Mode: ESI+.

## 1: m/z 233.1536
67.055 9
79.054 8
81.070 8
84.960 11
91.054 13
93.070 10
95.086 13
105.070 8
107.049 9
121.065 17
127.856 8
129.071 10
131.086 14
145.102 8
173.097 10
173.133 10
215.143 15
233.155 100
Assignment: Composition C15H21O2+; not identified further. It comes off at 293 s.
Fragment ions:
  233.155 C15H21O2+ precursor
  215.143 C15H19O+
  173.133 C13H17+
  173.097 C12H13O+
  145.102 C11H13+
  131.086 C10H11+
  129.071 C10H9+
  121.065 C8H9O+
  107.049 C7H7O+
  105.070 C8H9+
  95.086 C7H11+
  93.070 C7H9+
  91.054 C7H7+
  81.070 C6H9+
  79.054 C6H7+
  67.055 C5H7+

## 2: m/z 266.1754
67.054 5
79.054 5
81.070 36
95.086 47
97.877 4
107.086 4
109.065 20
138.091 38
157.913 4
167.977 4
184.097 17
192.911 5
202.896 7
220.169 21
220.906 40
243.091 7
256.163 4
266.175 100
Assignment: Composition C15H24NO3+; not identified further. It comes off at 313 s.
Fragment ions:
  266.175 C15H24NO3+ precursor
  220.169 C14H22NO+
  184.097 C9H14NO3+
  138.091 C8H12NO+
  109.065 C7H9O+
  107.086 C8H11+
  95.086 C7H11+
  81.070 C6H9+
  79.054 C6H7+
  67.054 C5H7+

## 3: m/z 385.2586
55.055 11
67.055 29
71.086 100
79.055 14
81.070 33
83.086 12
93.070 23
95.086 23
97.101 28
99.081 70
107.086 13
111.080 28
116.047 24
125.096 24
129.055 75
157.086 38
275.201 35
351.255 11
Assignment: Best ion formula, uncertain: C21H37O6+. It comes off at 325 s.
Fragment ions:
  275.201 C18H27O2+
  157.086 C8H13O3+
  129.055 C6H9O3+
  125.096 C8H13O+
  111.080 C7H11O+
  107.086 C8H11+
  99.081 C6H11O+
  97.101 C7H13+
  95.086 C7H11+
  93.070 C7H9+
  83.086 C6H11+
  81.070 C6H9+
  79.055 C6H7+
  71.086 C5H11+
  67.055 C5H7+
  55.055 C4H7+

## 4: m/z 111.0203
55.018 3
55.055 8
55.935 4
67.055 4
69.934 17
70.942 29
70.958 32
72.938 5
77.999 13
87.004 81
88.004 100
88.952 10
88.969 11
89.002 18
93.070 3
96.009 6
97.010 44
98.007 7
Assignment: No annotation. It comes off at 314 s.

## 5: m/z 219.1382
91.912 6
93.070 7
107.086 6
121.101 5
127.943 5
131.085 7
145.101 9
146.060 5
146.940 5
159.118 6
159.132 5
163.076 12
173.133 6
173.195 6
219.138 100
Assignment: Composition C14H19O2+; not identified further. It comes off at 299 s.
Fragment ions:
  219.138 C14H19O2+ precursor
  173.133 C13H17+
  163.076 C10H11O2+
  159.118 C12H15+
  145.101 C11H13+
  131.085 C10H11+
  121.101 C9H13+
  107.086 C8H11+
  93.070 C7H9+

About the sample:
Organism: Mus musculus
Mass spectrometer: Q Exactive
Sex: female
Extract: methanol-water (1:1)
Method: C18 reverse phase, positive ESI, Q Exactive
Material: kidney
Data set: ABX 3D Mouse Plates 17-21
Repository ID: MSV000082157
